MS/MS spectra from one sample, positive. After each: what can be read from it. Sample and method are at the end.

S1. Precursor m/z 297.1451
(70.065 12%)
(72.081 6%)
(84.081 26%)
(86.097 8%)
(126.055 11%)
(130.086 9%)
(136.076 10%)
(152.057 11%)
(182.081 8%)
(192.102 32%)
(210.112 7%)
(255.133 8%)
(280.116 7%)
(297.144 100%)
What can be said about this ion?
Likely formula C14H20N2O5 ([M+H]+, ion C14H21N2O5+). Confidence 0.81. RT = 0.5 min.
Ranked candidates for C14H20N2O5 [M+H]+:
  NCCCC(NC(Cc1ccc(O)cc1)C(=O)O)C(=O)O 44%
  something else 56%
Peaks:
  297.144: C14H21N2O5+ (precursor)
  280.116: C14H18NO5+ (NH3 lost)
  255.133: C12H19N2O4+ (C2H2O lost)
  210.112: C11H16NO3+ (C3H5NO2 lost)
  192.102: C11H14NO2+ (C3H7NO3 lost)
  182.081: C9H12NO3+ (C5H9NO2 lost)
  136.076: C8H10NO+ (C6H11NO4 lost)
  130.086: C6H12NO2+ (C8H9NO3 lost)
  126.055: C6H8NO2+ (C8H13NO3 lost)
  86.097: C5H12N+
  84.081: C5H10N+
  72.081: C4H10N+
  70.065: C4H8N+

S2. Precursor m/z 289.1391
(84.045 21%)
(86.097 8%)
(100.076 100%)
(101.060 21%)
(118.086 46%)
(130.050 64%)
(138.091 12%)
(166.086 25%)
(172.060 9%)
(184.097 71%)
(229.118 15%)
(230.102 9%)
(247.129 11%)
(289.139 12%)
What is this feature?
Likely formula C12H20N2O6 ([M+H]+, ion C12H21N2O6+). Class: Carboxylic acids and derivatives. Confidence 0.99. RT = 0.7 min.
Ranked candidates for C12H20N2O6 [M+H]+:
  CC(=O)NC(CCC(=O)NC(C(=O)O)C(C)C)C(=O)O (in silico) 13%
  CCCC(NC(=O)CCC(NC(C)=O)C(=O)O)C(=O)O 4%
  something else 83%
Peaks:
  289.139: C12H21N2O6+ (precursor)
  247.129: C10H19N2O5+ (C2H2O lost)
  230.102: C10H16NO5+ (C2H5NO lost)
  229.118: C10H17N2O4+ (C2H4O2 lost)
  184.097: C9H14NO3+ (C3H7NO3 lost)
  172.060: C7H10NO4+ (C5H11NO2 lost)
  166.086: C9H12NO2+ (C3H9NO4 lost)
  138.091: C8H12NO+ (C4H9NO5 lost)
  130.050: C5H8NO3+ (C7H13NO3 lost)
  118.086: C5H12NO2+ (C7H9NO4 lost)
  101.060: C5H9O2+ (C7H12N2O4 lost)
  100.076: C5H10NO+ (C7H11NO5 lost)
  86.097: C5H12N+
  84.045: C4H6NO+

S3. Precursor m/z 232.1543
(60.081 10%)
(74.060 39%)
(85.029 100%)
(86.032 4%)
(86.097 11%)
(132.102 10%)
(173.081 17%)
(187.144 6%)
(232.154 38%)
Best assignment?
Fragments are those of a acylcarnitine. Mass fits CAR 4:0, C11H21NO4, as [M+H]+. RT = 0.7 min.
Peaks:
  232.154: C11H22NO4+ (precursor)
  173.081: C8H13O4+ (C3H9N lost)
  132.102: C6H14NO2+ (C5H8O2 lost)
  86.097: C5H12N+ (C6H10O4 lost)
  85.029: C4H5O2+ (C7H17NO2 lost)
  74.060: C3H8NO+ (C8H14O3 lost)
  60.081: C3H10N+ (C8H12O4 lost)

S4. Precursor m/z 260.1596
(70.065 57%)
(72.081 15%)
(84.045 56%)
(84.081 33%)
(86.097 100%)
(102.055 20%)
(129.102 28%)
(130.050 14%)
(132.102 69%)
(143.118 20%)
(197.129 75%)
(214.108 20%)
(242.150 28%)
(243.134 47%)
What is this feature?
Likely formula C11H21N3O4 ([M+H]+, ion C11H22N3O4+). Class: Carboxylic acids and derivatives. Confidence 0.99. RT = 0.7 min.
Ranked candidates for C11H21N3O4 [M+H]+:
  Gln-Leu, CC(C)CC(NC(=O)C(N)CCC(N)=O)C(=O)O 10%
  something else 90%
Peaks:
  243.134: C11H19N2O4+ (NH3 lost)
  242.150: C11H20N3O3+ (H2O lost)
  214.108: C10H16NO4+ (CH6N2 lost)
  197.129: C10H17N2O2+ (CH5NO2 lost)
  143.118: C7H15N2O+ (C4H7NO3 lost)
  132.102: C6H14NO2+ (C5H8N2O2 lost)
  130.050: C5H8NO3+ (C6H14N2O lost)
  129.102: C6H13N2O+ (C5H9NO3 lost)
  102.055: C4H8NO2+ (C7H14N2O2 lost)
  86.097: C5H12N+ (C6H10N2O4 lost)
  84.081: C5H10N+ (C6H12N2O4 lost)
  84.045: C4H6NO+ (C7H16N2O3 lost)
  72.081: C4H10N+ (C7H12N2O4 lost)
  70.065: C4H8N+ (C7H14N2O4 lost)

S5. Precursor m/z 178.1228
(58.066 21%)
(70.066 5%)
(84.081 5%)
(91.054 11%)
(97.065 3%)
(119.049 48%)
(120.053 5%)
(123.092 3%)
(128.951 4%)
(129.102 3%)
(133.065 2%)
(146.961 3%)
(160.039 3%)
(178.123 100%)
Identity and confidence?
Composition C11H16NO+; not identified further. Confidence 1.00. RT = 0.7 min.
Ranked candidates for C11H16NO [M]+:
  (2-formylphenyl)methyl-trimethylazanium, C[N+](C)(C)Cc1ccccc1C=O 38%
  (3-formylphenyl)methyl-trimethylazanium, C[N+](C)(C)Cc1cccc(C=O)c1 18%
  trimethyl(phenacyl)azanium, C[N+](C)(C)CC(=O)c1ccccc1 8%
  (4-formylphenyl)methyl-trimethylazanium, C[N+](C)(C)Cc1ccc(C=O)cc1 5%
  something else 31%
Peaks:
  178.123: C11H16NO+ (precursor)
  133.065: C9H9O+ (C2H7N lost)
  119.049: C8H7O+ (C3H9N lost)
  97.065: C6H9O+ (C5H7N lost)
  91.054: C7H7+ (C4H9NO lost)
  84.081: C5H10N+ (C6H6O lost)
  70.066: C4H8N+ (C7H8O lost)
  58.066: C3H8N+ (C8H8O lost)

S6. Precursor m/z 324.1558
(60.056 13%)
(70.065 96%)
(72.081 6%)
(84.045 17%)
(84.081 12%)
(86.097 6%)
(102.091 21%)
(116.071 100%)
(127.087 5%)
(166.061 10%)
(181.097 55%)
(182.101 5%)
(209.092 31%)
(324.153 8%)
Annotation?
Likely formula C15H21N3O5 ([M+H]+, ion C15H22N3O5+). Confidence 0.94. RT = 0.8 min.
Ranked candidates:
  O=C1CCC(C(=O)N2CCCC2C(=O)N2CCCC2C(=O)O)N1 as [M+H]+ (in silico) 23%
  Glu-Pro-Pro, NC(CCC(=O)O)C(=O)N1CCCC1C(=O)N1CCCC1C(=O)O as [M+H-H2O]+ 5%
  something else 72%
Peaks:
  324.153: C15H22N3O5+ (precursor)
  209.092: C10H13N2O3+ (C5H9NO2 lost)
  181.097: C9H13N2O2+ (C6H9NO3 lost)
  166.061: C7H8N3O2+ (C8H14O3 lost)
  127.087: C6H11N2O+ (C9H11NO4 lost)
  116.071: C5H10NO2+
  102.091: C5H12NO+
  86.097: C5H12N+
  84.081: C5H10N+
  84.045: C4H6NO+
  72.081: C4H10N+
  70.065: C4H8N+

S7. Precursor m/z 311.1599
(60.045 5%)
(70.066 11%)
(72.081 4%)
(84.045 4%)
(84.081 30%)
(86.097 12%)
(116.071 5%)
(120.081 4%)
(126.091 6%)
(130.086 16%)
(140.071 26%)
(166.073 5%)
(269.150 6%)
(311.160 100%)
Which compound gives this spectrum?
Likely formula C15H22N2O5 ([M+H]+, ion C15H23N2O5+). Class: Carboxylic acids and derivatives. Confidence 0.93. RT = 0.8 min.
Ranked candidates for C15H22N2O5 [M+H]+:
  COc1cn(CCCCC(NC(C)=O)C(=O)O)c(C)cc1=O (in silico) 7%
  CCc1c(O)c(=O)ccn1CCCCC(NC(C)=O)C(=O)O (in silico) 3%
  something else 90%
Peaks:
  311.160: C15H23N2O5+ (precursor)
  269.150: C13H21N2O4+ (C2H2O lost)
  166.073: C8H10N2O2+•
  140.071: C7H10NO2+ (C8H13NO3 lost)
  130.086: C6H12NO2+ (C9H11NO3 lost)
  126.091: C7H12NO+ (C8H11NO4 lost)
  120.081: C8H10N+ (C7H13NO5 lost)
  116.071: C5H10NO2+ (C10H13NO3 lost)
  86.097: C5H12N+
  84.081: C5H10N+
  84.045: C4H6NO+
  72.081: C4H10N+
  70.066: C4H8N+
  60.045: C2H6NO+

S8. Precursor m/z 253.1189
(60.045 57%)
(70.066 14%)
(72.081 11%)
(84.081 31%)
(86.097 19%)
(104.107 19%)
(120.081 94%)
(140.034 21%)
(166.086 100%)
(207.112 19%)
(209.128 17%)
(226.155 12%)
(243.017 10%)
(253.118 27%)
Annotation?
Formula C12H16N2O4, ion [M+H]+. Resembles Ser-phe (NC(CO)C(=O)NC(Cc1ccccc1)C(=O)O) but not peak for peak; possibly an isomer. RT = 0.9 min.
Peaks:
  253.118: C12H17N2O4+ (precursor)
  207.112: C11H15N2O2+ (CH2O2 lost)
  166.086: C9H12NO2+ (C3H5NO2 lost)
  120.081: C8H10N+ (C4H7NO4 lost)
  86.097: C5H12N+ (C7H5NO4 lost)
  84.081: C5H10N+ (C7H7NO4 lost)
  72.081: C4H10N+ (C8H7NO4 lost)
  70.066: C4H8N+ (C8H9NO4 lost)
  60.045: C2H6NO+ (C10H11NO3 lost)

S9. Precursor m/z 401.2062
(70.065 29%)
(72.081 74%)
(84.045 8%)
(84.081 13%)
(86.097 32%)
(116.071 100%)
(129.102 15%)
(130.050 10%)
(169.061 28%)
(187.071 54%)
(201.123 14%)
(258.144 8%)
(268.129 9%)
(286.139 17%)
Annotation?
Likely formula C17H28N4O7 ([M+H]+, ion C17H29N4O7+). Confidence 0.93. RT = 1.0 min.
Ranked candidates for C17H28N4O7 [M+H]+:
  CC(C)C(NC(=O)CNC(=O)C(N)CCC(=O)O)C(=O)N1CCCC1C(=O)O (in silico) 16%
  something else 84%
Peaks:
  286.139: C12H20N3O5+ (C5H9NO2 lost)
  268.129: C12H18N3O4+ (C5H11NO3 lost)
  258.144: C11H20N3O4+ (C6H9NO3 lost)
  201.123: C9H17N2O3+
  187.071: C7H11N2O4+
  169.061: C7H9N2O3+
  130.050: C5H8NO3+
  129.102: C6H13N2O+
  116.071: C5H10NO2+
  86.097: C5H12N+
  84.081: C5H10N+
  84.045: C4H6NO+
  72.081: C4H10N+
  70.065: C4H8N+

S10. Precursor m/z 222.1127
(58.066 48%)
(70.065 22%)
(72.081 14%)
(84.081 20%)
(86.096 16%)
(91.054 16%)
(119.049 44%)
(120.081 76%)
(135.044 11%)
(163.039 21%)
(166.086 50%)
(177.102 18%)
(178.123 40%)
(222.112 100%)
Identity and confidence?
Composition C12H16NO3+; not identified further. Confidence 1.00. RT = 1.0 min.
Peaks:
  222.112: C12H16NO3+ (precursor)
  178.123: C11H16NO+ (CO2 lost)
  166.086: C9H12NO2+ (C3H4O lost)
  163.039: C9H7O3+ (C3H9N lost)
  135.044: C8H7O2+ (C4H9NO lost)
  120.081: C8H10N+ (C4H6O3 lost)
  119.049: C8H7O+ (C4H9NO2 lost)
  91.054: C7H7+ (C5H9NO3 lost)
  86.096: C5H12N+ (C7H4O3 lost)
  84.081: C5H10N+ (C7H6O3 lost)
  72.081: C4H10N+ (C8H6O3 lost)
  70.065: C4H8N+ (C8H8O3 lost)
  58.066: C3H8N+ (C9H8O3 lost)

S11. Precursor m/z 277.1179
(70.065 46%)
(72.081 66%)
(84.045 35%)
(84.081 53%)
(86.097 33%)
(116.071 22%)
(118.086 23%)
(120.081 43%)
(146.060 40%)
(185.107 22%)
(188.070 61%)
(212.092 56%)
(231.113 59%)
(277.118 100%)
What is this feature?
Likely formula C14H16N2O4 ([M+H]+, ion C14H17N2O4+). Class: Carboxylic acids and derivatives. Confidence 0.99. RT = 1.1 min.
Peaks:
  277.118: C14H17N2O4+ (precursor)
  231.113: C13H15N2O2+ (CH2O2 lost)
  212.092: C10H14NO4+ (C4H3N lost)
  188.070: C11H10NO2+ (C3H7NO2 lost)
  185.107: C12H13N2+ (C2H4O4 lost)
  146.060: C9H8NO+ (C5H9NO3 lost)
  120.081: C8H10N+ (C6H7NO4 lost)
  118.086: C5H12NO2+ (C9H5NO2 lost)
  116.071: C5H10NO2+ (C9H7NO2 lost)
  86.097: C5H12N+ (C9H5NO4 lost)
  84.081: C5H10N+ (C9H7NO4 lost)
  84.045: C4H6NO+ (C10H11NO3 lost)
  72.081: C4H10N+
  70.065: C4H8N+

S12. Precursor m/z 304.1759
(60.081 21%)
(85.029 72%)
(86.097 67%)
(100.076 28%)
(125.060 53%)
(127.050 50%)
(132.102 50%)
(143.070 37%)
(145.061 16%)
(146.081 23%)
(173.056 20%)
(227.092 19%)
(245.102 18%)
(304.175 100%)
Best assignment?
CAR 7:1;O2, C14H25NO6, [M+H]+; acylcarnitine by its class-specific fragments. RT = 1.1 min.
Peaks:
  304.175: C14H26NO6+ (precursor)
  245.102: C11H17O6+ (C3H9N lost)
  227.092: C11H15O5+ (C3H11NO lost)
  146.081: C6H12NO3+ (C8H14O3 lost)
  143.070: C7H11O3+ (C7H15NO3 lost)
  132.102: C6H14NO2+ (C8H12O4 lost)
  125.060: C7H9O2+ (C7H17NO4 lost)
  100.076: C5H10NO+
  86.097: C5H12N+
  85.029: C4H5O2+
  60.081: C3H10N+

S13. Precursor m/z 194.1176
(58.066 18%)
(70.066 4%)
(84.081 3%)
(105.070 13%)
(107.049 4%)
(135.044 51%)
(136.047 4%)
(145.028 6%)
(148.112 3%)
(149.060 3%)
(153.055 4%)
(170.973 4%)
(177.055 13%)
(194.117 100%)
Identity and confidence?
Composition C11H16NO2+; not identified further. Confidence 1.00. RT = 1.2 min.
Ranked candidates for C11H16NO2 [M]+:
  (4-carboxyphenyl)methyl-trimethylazanium, C[N+](C)(C)Cc1ccc(C(=O)O)cc1 30%
  (3-carboxyphenyl)methyl-trimethylazanium, C[N+](C)(C)Cc1cccc(C(=O)O)c1 4%
  something else 66%
Peaks:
  194.117: C11H16NO2+ (precursor)
  149.060: C9H9O2+ (C2H7N lost)
  148.112: C10H14N+ (CH2O2 lost)
  135.044: C8H7O2+ (C3H9N lost)
  107.049: C7H7O+ (C4H9NO lost)
  105.070: C8H9+ (C3H7NO2 lost)
  84.081: C5H10N+ (C6H6O2 lost)
  70.066: C4H8N+ (C7H8O2 lost)
  58.066: C3H8N+ (C8H8O2 lost)

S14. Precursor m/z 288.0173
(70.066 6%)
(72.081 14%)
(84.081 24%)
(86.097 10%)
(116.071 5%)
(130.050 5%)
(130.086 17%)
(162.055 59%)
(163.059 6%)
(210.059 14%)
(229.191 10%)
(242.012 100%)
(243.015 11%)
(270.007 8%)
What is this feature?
Likely formula C10H9NO7S ([M+H]+, ion C10H10NO7S+). Confidence 0.92. RT = 1.2 min.
Ranked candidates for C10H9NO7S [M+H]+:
  O=C(O)CC1C(=O)Nc2ccc(OS(=O)(=O)O)cc21 (in silico) 11%
  something else 89%
Peaks:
  270.007: C10H8NO6S+ (H2O lost)
  242.012: C9H8NO5S+ (CH2O2 lost)
  162.055: C9H8NO2+ (CH2O5S lost)

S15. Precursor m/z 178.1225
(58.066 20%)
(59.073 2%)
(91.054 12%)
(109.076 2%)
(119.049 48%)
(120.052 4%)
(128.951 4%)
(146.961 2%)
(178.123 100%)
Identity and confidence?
Composition C11H16NO+; not identified further. Confidence 1.00. RT = 1.2 min.
Ranked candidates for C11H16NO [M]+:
  (3-formylphenyl)methyl-trimethylazanium, C[N+](C)(C)Cc1cccc(C=O)c1 18%
  (2-formylphenyl)methyl-trimethylazanium, C[N+](C)(C)Cc1ccccc1C=O 18%
  trimethyl(phenacyl)azanium, C[N+](C)(C)CC(=O)c1ccccc1 16%
  (4-formylphenyl)methyl-trimethylazanium, C[N+](C)(C)Cc1ccc(C=O)cc1 4%
  something else 44%
Peaks:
  178.123: C11H16NO+ (precursor)
  119.049: C8H7O+ (C3H9N lost)
  91.054: C7H7+ (C4H9NO lost)
  58.066: C3H8N+ (C8H8O lost)

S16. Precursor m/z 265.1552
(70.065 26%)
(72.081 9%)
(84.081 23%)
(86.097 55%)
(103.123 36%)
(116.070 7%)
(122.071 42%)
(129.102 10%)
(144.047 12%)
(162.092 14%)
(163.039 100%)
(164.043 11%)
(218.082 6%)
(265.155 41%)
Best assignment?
Likely formula C14H20N2O3 ([M+H]+, ion C14H21N2O3+). Confidence 0.96. RT = 1.3 min.
Ranked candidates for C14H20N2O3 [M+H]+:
  N-(5-aminopentyl)-3-(3,4-dihydroxyphenyl)prop-2-enamide, NCCCCCNC(=O)C=Cc1ccc(O)c(O)c1 (in silico) 22%
  something else 78%
Peaks:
  265.155: C14H21N2O3+ (precursor)
  163.039: C9H7O3+ (C5H14N2 lost)
  162.092: C10H12NO+ (C4H9NO2 lost)
  129.102: C6H13N2O+ (C8H8O2 lost)
  116.070: C5H10NO2+ (C9H11NO lost)
  103.123: C5H15N2+ (C9H6O3 lost)
  86.097: C5H12N+ (C9H9NO3 lost)
  84.081: C5H10N+ (C9H11NO3 lost)
  72.081: C4H10N+ (C10H11NO3 lost)
  70.065: C4H8N+ (C10H13NO3 lost)

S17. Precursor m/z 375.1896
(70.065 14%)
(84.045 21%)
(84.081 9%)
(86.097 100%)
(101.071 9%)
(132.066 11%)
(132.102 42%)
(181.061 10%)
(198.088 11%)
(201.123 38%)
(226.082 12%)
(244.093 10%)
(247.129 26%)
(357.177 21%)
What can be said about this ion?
Likely formula C15H26N4O7 ([M+H]+, ion C15H27N4O7+). Class: Carboxylic acids and derivatives. Confidence 0.97. RT = 1.3 min.
Peaks:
  357.177: C15H25N4O6+ (H2O lost)
  247.129: C10H19N2O5+ (C5H8N2O2 lost)
  244.093: C9H14N3O5+ (C6H13NO2 lost)
  226.082: C9H12N3O4+ (C6H15NO3 lost)
  201.123: C9H17N2O3+ (C6H10N2O4 lost)
  198.088: C8H12N3O3+ (C7H15NO4 lost)
  181.061: C8H9N2O3+ (C7H18N2O4 lost)
  132.102: C6H14NO2+
  132.066: C5H10NO3+
  101.071: C4H9N2O+
  86.097: C5H12N+
  84.081: C5H10N+
  84.045: C4H6NO+
  70.065: C4H8N+

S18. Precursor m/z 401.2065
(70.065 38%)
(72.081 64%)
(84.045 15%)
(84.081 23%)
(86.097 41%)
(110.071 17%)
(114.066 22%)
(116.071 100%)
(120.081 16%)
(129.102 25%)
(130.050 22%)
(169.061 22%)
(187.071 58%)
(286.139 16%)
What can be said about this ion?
Likely formula C17H28N4O7 ([M+H]+, ion C17H29N4O7+). Confidence 0.96. RT = 1.3 min.
Ranked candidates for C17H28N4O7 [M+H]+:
  CC(C)C(NC(=O)CNC(=O)C(N)CCC(=O)O)C(=O)N1CCCC1C(=O)O (in silico) 19%
  something else 81%
Peaks:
  286.139: C12H20N3O5+ (C5H9NO2 lost)
  187.071: C7H11N2O4+
  169.061: C7H9N2O3+
  130.050: C5H8NO3+
  129.102: C6H13N2O+
  120.081: C8H10N+
  116.071: C5H10NO2+
  114.066: C4H8N3O+
  110.071: C5H8N3+
  86.097: C5H12N+
  84.081: C5H10N+
  84.045: C4H6NO+
  72.081: C4H10N+
  70.065: C4H8N+

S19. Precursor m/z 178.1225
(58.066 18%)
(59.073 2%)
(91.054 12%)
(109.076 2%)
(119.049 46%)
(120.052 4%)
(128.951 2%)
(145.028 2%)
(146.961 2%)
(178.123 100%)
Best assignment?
Composition C11H16NO+; not identified further. Class: Benzene and substituted derivatives. Confidence 1.00. RT = 1.4 min.
Ranked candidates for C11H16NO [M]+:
  (3-formylphenyl)methyl-trimethylazanium, C[N+](C)(C)Cc1cccc(C=O)c1 34%
  (2-formylphenyl)methyl-trimethylazanium, C[N+](C)(C)Cc1ccccc1C=O 27%
  trimethyl(phenacyl)azanium, C[N+](C)(C)CC(=O)c1ccccc1 16%
  (4-formylphenyl)methyl-trimethylazanium, C[N+](C)(C)Cc1ccc(C=O)cc1 4%
  something else 19%
Peaks:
  178.123: C11H16NO+ (precursor)
  119.049: C8H7O+ (C3H9N lost)
  91.054: C7H7+ (C4H9NO lost)
  58.066: C3H8N+ (C8H8O lost)

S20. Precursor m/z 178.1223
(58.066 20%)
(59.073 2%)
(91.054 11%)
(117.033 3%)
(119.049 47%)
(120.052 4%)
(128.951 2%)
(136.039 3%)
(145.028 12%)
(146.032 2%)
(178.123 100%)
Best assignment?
Composition C11H16NO+; not identified further. Confidence 1.00. RT = 1.6 min.
Ranked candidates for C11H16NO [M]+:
  (2-formylphenyl)methyl-trimethylazanium, C[N+](C)(C)Cc1ccccc1C=O 16%
  trimethyl(phenacyl)azanium, C[N+](C)(C)CC(=O)c1ccccc1 9%
  (3-formylphenyl)methyl-trimethylazanium, C[N+](C)(C)Cc1cccc(C=O)c1 6%
  something else 69%
Peaks:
  178.123: C11H16NO+ (precursor)
  119.049: C8H7O+ (C3H9N lost)
  91.054: C7H7+ (C4H9NO lost)
  58.066: C3H8N+ (C8H8O lost)

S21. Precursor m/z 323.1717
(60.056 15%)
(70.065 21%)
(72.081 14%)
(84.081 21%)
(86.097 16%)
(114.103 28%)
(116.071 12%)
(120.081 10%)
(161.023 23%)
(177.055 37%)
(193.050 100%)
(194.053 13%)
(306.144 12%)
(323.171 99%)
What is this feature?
Likely formula C15H22N4O4 ([M+H]+, ion C15H23N4O4+). Class: Cinnamic acids and derivatives. Confidence 0.96. RT = 1.7 min.
Peaks:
  323.171: C15H23N4O4+ (precursor)
  306.144: C15H20N3O4+ (NH3 lost)
  193.050: C10H9O4+ (C5H14N4 lost)
  177.055: C10H9O3+ (C5H14N4O lost)
  161.023: C9H5O3+ (C6H18N4O lost)
  120.081: C8H10N+
  116.071: C5H10NO2+
  114.103: C5H12N3+
  86.097: C5H12N+
  84.081: C5H10N+
  72.081: C4H10N+
  70.065: C4H8N+

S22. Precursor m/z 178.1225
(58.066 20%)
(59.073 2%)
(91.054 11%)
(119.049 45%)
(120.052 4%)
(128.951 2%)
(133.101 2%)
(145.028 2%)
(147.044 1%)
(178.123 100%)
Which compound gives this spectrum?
Composition C11H16NO+; not identified further. Confidence 1.00. RT = 1.8 min.
Ranked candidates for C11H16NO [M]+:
  (3-formylphenyl)methyl-trimethylazanium, C[N+](C)(C)Cc1cccc(C=O)c1 34%
  (2-formylphenyl)methyl-trimethylazanium, C[N+](C)(C)Cc1ccccc1C=O 27%
  trimethyl(phenacyl)azanium, C[N+](C)(C)CC(=O)c1ccccc1 16%
  (4-formylphenyl)methyl-trimethylazanium, C[N+](C)(C)Cc1ccc(C=O)cc1 4%
  something else 19%
Peaks:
  178.123: C11H16NO+ (precursor)
  119.049: C8H7O+ (C3H9N lost)
  91.054: C7H7+ (C4H9NO lost)
  58.066: C3H8N+ (C8H8O lost)

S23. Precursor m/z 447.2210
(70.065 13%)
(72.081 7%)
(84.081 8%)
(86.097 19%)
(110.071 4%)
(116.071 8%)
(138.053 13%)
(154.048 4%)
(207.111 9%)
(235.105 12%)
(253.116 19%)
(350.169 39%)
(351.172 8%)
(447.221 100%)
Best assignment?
Likely formula C20H32N4O6 ([M+Na]+, ion C20H32N4NaO6+). Confidence 0.93. RT = 1.8 min.
Ranked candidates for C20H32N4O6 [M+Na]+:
  CC(=O)NC(C)C(=O)NC(C(=O)N1CCCC1C(=O)N1CCCC1C(=O)O)C(C)C (in silico) 11%
  something else 89%
Peaks:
  447.221: C20H32N4NaO6+ (precursor)
  207.111: C9H16N2NaO2+
  154.048: C5H9NNaO3+
  138.053: C5H9NNaO2+
  116.071: C5H10NO2+
  110.071: C5H8N3+
  86.097: C5H12N+
  84.081: C5H10N+
  72.081: C4H10N+
  70.065: C4H8N+

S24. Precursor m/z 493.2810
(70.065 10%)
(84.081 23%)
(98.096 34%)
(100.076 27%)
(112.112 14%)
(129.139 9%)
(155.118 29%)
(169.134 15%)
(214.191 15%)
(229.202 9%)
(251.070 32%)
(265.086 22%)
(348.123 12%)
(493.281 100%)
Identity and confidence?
Likely formula C28H36N4O4 ([M+H]+, ion C28H37N4O4+). Confidence 0.98. RT = 2.0 min.
Ranked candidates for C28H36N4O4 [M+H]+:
  O=C1C2c3cc(ccc3OC2c2ccc(O)cc2)C2CC(O)=NCCCN1CCCCNCCCN2 28%
  O=C1CC2NCCCNCCCCN(CCCN1)C(=O)C=Cc1ccc(O)c(c1)Oc1ccc2cc1 17%
  O=C1CC2NCCCCNCCCN(CCCN1)C(=O)C1c3cc2ccc3OC1c1ccc(O)cc1 5%
  O=C1CC2NCCCNCCCCN(CCCN1)C(=O)C1c3c(cccc32)OC1c1ccc(O)cc1 4%
  something else 46%
Peaks:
  493.281: C28H37N4O4+ (precursor)
  348.123: C21H18NO4+ (C7H19N3 lost)
  265.086: C17H13O3+
  251.070: C16H11O3+
  229.202: C11H25N4O+
  214.191: C11H24N3O+
  169.134: C9H17N2O+
  155.118: C8H15N2O+
  129.139: C7H17N2+
  112.112: C7H14N+
  100.076: C5H10NO+
  98.096: C6H12N+
  84.081: C5H10N+
  70.065: C4H8N+

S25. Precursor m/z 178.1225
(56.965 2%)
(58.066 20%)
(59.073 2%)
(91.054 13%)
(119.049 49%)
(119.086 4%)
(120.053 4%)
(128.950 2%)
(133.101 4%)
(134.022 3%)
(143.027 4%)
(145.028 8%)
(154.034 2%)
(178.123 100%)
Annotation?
Composition C11H16NO+; not identified further. Confidence 1.00. RT = 2.0 min.
Ranked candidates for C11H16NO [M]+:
  (2-formylphenyl)methyl-trimethylazanium, C[N+](C)(C)Cc1ccccc1C=O 16%
  trimethyl(phenacyl)azanium, C[N+](C)(C)CC(=O)c1ccccc1 9%
  (3-formylphenyl)methyl-trimethylazanium, C[N+](C)(C)Cc1cccc(C=O)c1 6%
  something else 69%
Peaks:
  178.123: C11H16NO+ (precursor)
  133.101: C10H13+ (CH3NO lost)
  119.086: C9H11+ (C2H5NO lost)
  119.049: C8H7O+ (C3H9N lost)
  91.054: C7H7+ (C4H9NO lost)
  58.066: C3H8N+ (C8H8O lost)

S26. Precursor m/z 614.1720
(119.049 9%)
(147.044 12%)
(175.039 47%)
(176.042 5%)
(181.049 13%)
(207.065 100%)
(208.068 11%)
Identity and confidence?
Composition C26H32NO16+; not identified further. Confidence 0.94. RT = 2.2 min.
Peaks:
  207.065: C11H11O4+
  181.049: C9H9O4+
  175.039: C10H7O3+
  147.044: C9H7O2+
  119.049: C8H7O+

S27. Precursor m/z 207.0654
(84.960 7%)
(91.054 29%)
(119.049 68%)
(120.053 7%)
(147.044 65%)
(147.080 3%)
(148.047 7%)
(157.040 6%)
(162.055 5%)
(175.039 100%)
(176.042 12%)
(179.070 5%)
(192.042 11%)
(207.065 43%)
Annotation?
Composition C11H11O4+; not identified further. Confidence 1.00. RT = 2.3 min.
Peaks:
  207.065: C11H11O4+ (precursor)
  192.042: C10H8O4+•
  179.070: C10H11O3+ (CO lost)
  175.039: C10H7O3+ (CH4O lost)
  147.044: C9H7O2+ (C2H4O2 lost)
  119.049: C8H7O+ (C3H4O3 lost)
  91.054: C7H7+ (C4H4O4 lost)

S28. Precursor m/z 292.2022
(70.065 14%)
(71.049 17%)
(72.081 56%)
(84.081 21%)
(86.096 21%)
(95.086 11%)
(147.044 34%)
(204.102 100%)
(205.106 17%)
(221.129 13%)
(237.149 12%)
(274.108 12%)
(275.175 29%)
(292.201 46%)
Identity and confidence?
Composition C16H26N3O2+; not identified further. Confidence 1.00. RT = 2.4 min.
Peaks:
  292.201: C16H26N3O2+ (precursor)
  275.175: C16H23N2O2+ (NH3 lost)
  237.149: C12H19N3O2+•
  221.129: C12H17N2O2+ (C4H9N lost)
  204.102: C12H14NO2+ (C4H12N2 lost)
  147.044: C9H7O2+ (C7H19N3 lost)
  95.086: C7H11+ (C9H15N3O2 lost)
  86.096: C5H12N+
  84.081: C5H10N+
  72.081: C4H10N+
  71.049: C4H7O+
  70.065: C4H8N+

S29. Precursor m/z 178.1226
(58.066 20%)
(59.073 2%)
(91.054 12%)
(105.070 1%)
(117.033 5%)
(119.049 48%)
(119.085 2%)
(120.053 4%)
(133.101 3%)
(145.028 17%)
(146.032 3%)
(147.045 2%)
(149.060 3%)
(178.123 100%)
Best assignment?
Composition C11H16NO+; not identified further. Confidence 1.00. RT = 2.5 min.
Ranked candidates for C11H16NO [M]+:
  (2-formylphenyl)methyl-trimethylazanium, C[N+](C)(C)Cc1ccccc1C=O 16%
  trimethyl(phenacyl)azanium, C[N+](C)(C)CC(=O)c1ccccc1 9%
  (3-formylphenyl)methyl-trimethylazanium, C[N+](C)(C)Cc1cccc(C=O)c1 6%
  something else 69%
Peaks:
  178.123: C11H16NO+ (precursor)
  133.101: C10H13+ (CH3NO lost)
  119.085: C9H11+ (C2H5NO lost)
  119.049: C8H7O+ (C3H9N lost)
  91.054: C7H7+ (C4H9NO lost)
  58.066: C3H8N+ (C8H8O lost)

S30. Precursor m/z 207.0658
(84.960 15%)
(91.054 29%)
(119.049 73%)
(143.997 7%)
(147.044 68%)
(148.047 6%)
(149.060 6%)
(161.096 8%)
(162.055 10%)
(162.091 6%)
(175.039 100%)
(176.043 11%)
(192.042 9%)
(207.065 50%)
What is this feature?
Composition C11H11O4+; not identified further. Class: Cinnamic acids and derivatives. Confidence 1.00. RT = 2.6 min.
Peaks:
  207.065: C11H11O4+ (precursor)
  175.039: C10H7O3+ (CH4O lost)
  149.060: C9H9O2+ (C2H2O2 lost)
  147.044: C9H7O2+ (C2H4O2 lost)
  119.049: C8H7O+ (C3H4O3 lost)
  91.054: C7H7+ (C4H4O4 lost)

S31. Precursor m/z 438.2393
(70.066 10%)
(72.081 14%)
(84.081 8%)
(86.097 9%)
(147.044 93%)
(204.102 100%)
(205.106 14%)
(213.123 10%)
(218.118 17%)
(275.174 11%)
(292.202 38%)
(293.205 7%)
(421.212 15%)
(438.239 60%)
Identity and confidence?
Composition C25H32N3O4+; not identified further. Confidence 1.00. RT = 2.6 min.
Peaks:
  438.239: C25H32N3O4+ (precursor)
  421.212: C25H29N2O4+ (NH3 lost)
  292.202: C16H26N3O2+ (C9H6O2 lost)
  275.174: C16H23N2O2+ (C9H9NO2 lost)
  218.118: C13H16NO2+
  213.123: C10H17N2O3+
  204.102: C12H14NO2+
  147.044: C9H7O2+
  86.097: C5H12N+
  84.081: C5H10N+
  72.081: C4H10N+
  70.066: C4H8N+

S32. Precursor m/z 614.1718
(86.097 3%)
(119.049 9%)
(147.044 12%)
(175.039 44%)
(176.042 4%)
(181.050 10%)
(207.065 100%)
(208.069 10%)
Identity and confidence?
Composition C26H32NO16+; not identified further. Confidence 0.94. RT = 2.6 min.
Peaks:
  207.065: C11H11O4+
  181.050: C9H9O4+
  175.039: C10H7O3+
  147.044: C9H7O2+
  119.049: C8H7O+

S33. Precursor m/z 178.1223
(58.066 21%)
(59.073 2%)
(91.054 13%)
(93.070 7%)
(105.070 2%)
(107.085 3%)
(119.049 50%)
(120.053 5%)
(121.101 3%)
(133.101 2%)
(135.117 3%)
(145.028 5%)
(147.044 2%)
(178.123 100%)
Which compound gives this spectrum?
Composition C11H16NO+; not identified further. Confidence 1.00. RT = 2.8 min.
Ranked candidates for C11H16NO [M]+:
  (2-formylphenyl)methyl-trimethylazanium, C[N+](C)(C)Cc1ccccc1C=O 16%
  trimethyl(phenacyl)azanium, C[N+](C)(C)CC(=O)c1ccccc1 9%
  (3-formylphenyl)methyl-trimethylazanium, C[N+](C)(C)Cc1cccc(C=O)c1 6%
  something else 69%
Peaks:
  178.123: C11H16NO+ (precursor)
  135.117: C10H15+ (HNCO lost)
  119.049: C8H7O+ (C3H9N lost)
  107.085: C8H11+ (C3H5NO lost)
  93.070: C7H9+ (C4H7NO lost)
  91.054: C7H7+ (C4H9NO lost)
  58.066: C3H8N+ (C8H8O lost)

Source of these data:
Organism: Mus musculus
MS platform: Q Exactive
Study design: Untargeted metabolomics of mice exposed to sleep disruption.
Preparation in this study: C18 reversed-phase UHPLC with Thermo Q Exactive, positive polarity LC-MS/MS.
Strain: C57BL/6N
Treatment: sleep disruption (group not specified)
Method: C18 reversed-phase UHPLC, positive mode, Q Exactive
Data set: ONR MouseStudy
MassIVE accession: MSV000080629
